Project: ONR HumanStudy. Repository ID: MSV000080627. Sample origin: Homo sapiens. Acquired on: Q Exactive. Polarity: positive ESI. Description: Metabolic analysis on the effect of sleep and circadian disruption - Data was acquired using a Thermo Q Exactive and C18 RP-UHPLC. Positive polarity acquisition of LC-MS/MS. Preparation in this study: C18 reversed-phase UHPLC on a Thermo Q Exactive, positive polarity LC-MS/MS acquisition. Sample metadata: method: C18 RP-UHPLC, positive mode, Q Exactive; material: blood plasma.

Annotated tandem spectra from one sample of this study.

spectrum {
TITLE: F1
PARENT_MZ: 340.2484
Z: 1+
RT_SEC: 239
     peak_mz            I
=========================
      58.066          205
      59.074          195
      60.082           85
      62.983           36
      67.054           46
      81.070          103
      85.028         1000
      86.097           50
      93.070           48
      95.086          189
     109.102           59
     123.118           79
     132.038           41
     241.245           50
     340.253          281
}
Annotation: Ion formula C19H34NO4+; adduct and structure open. Likely class: Fatty Acyls.
Assigned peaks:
- 58.066: C3H8N+
- 60.082: C3H10N+
- 67.054: C5H7+
- 81.070: C6H9+
- 85.028: C4H5O2+
- 86.097: C5H12N+
- 93.070: C7H9+
- 95.086: C7H11+
- 109.102: C8H13+
- 123.118: C9H15+

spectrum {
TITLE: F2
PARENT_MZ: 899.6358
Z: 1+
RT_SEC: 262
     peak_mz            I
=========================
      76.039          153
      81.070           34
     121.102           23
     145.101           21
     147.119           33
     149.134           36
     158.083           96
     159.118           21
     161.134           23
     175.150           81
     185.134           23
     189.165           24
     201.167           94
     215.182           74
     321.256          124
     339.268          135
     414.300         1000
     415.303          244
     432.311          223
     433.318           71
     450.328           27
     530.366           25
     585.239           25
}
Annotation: Ion formula C52H87N2O10+; adduct and structure open. Likely class: Steroids and steroid derivatives.
Assigned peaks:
- 76.039: C2H6NO2+
- 321.256: C24H33+
- 339.268: C24H35O+
- 414.300: C26H40NO3+
- 432.311: C26H42NO4+
Ranked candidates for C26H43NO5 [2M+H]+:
- Glycoursodeoxycholic acid, CC(CCC(=O)NCC(=O)O)C1CCC2C3C(O)CC4CC(O)CCC4(C)C3CCC12C, p=0.30
- glycodeoxycholic acid, CC(CCC(=O)NCC(=O)O)C1CCC2C3CCC4CC(O)CCC4(C)C3CC(O)C12C, p=0.06
- Glycohyodeoxycholic acid, CC(CCC(=O)NCC(=O)O)C1CCC2C3CC(O)C4CC(O)CCC4(C)C3CCC12C, p=0.05
- something else, p=0.59

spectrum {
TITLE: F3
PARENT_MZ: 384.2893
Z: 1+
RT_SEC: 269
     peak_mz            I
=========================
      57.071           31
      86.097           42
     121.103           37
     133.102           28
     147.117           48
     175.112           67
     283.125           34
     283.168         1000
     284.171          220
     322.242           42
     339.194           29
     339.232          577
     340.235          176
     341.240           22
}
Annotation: Ion formula C25H38NO2+; adduct and structure open. Likely class: Benzene and substituted derivatives.
Assigned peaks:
- 86.097: C5H12N+
- 147.117: C11H15+
- 175.112: C12H15O+
- 283.168: C19H23O2+ (C6H15N lost)
- 339.232: C23H31O2+ (C2H7N lost)

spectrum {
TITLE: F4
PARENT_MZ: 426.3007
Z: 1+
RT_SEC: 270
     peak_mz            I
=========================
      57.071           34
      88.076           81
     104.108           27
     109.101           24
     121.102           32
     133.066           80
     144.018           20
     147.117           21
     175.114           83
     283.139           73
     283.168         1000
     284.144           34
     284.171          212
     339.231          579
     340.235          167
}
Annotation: Ion formula C27H40NO3+; adduct and structure open. Likely class: Benzene and substituted derivatives.
Assigned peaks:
- 88.076: C4H10NO+
- 283.168: C19H23O2+ (C8H17NO lost)
- 339.231: C23H31O2+ (C4H9NO lost)

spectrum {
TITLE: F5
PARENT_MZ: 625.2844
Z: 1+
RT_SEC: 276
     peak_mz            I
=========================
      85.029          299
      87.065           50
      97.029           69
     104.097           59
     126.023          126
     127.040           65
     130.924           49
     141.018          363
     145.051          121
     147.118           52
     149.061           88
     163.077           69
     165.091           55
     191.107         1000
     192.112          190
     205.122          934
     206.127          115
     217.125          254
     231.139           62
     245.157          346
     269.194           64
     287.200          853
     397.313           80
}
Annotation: Ion formula C31H45O13+; adduct and structure open.
Assigned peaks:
- 85.029: C4H5O2+
- 97.029: C5H5O2+
- 141.018: C6H5O4+
- 165.091: C10H13O2+
- 191.107: C12H15O2+
- 205.122: C13H17O2+
- 231.139: C15H19O2+
- 287.200: C19H27O2+

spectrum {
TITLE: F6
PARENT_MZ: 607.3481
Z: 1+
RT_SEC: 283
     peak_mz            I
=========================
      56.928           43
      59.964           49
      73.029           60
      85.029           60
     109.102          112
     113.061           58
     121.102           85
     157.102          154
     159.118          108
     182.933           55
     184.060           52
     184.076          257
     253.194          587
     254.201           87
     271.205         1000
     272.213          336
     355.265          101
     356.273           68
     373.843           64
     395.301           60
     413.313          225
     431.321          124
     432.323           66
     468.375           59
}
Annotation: Ion formula C33H51O10+; adduct and structure open. Likely class: Steroids and steroid derivatives.
Assigned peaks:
- 73.029: C3H5O2+
- 85.029: C4H5O2+
- 109.102: C8H13+
- 113.061: C6H9O2+
- 157.102: C12H13+
- 253.194: C19H25+
- 271.205: C19H27O+
- 272.213: C19H28O+•
- 355.265: C24H35O2+
- 395.301: C20H43O7+

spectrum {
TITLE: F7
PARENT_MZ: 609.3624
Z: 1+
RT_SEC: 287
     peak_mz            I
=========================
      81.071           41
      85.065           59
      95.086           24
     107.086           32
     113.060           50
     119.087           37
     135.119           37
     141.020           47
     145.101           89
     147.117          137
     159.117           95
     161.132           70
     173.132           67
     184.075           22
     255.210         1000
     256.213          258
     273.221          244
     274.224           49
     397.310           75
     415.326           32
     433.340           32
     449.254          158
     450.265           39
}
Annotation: Likely formula C33H52O10 ([M+H]+, ion C33H53O10+). Likely class: Steroids and steroid derivatives.
Assigned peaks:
- 81.071: C6H9+
- 85.065: C5H9O+
- 113.060: C6H9O2+
- 145.101: C11H13+
- 147.117: C11H15+
- 159.117: C12H15+
- 161.132: C12H17+
- 173.132: C13H17+
- 255.210: C19H27+
- 273.221: C19H29O+
- 397.310: C27H41O2+
- 449.254: C25H37O7+ (C8H16O3 lost)

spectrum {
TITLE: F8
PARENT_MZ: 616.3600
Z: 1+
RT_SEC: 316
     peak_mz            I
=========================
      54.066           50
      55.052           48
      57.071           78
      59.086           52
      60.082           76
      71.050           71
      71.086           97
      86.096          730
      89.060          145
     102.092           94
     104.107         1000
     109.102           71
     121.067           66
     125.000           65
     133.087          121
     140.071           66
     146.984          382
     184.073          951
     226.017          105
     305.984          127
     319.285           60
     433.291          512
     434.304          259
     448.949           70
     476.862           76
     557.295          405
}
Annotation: Ion formula C29H56NNaO9P+; adduct and structure open. Likely class: Glycerophospholipids. This ion alone may not settle the call.
Assigned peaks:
- 57.071: C4H9+
- 59.086: C4H11+
- 60.082: C3H10N+
- 71.050: C4H7O+
- 71.086: C5H11+
- 86.096: C5H12N+
- 89.060: C4H9O2+
- 102.092: C5H12NO+
- 104.107: C5H14NO+
- 109.102: C8H13+
- 140.071: C7H10NO2+
- 146.984: C4H4O4P+
- 319.285: C18H39O4+
- 433.291: C24H42NaO5+ (C5H14NO4P lost)
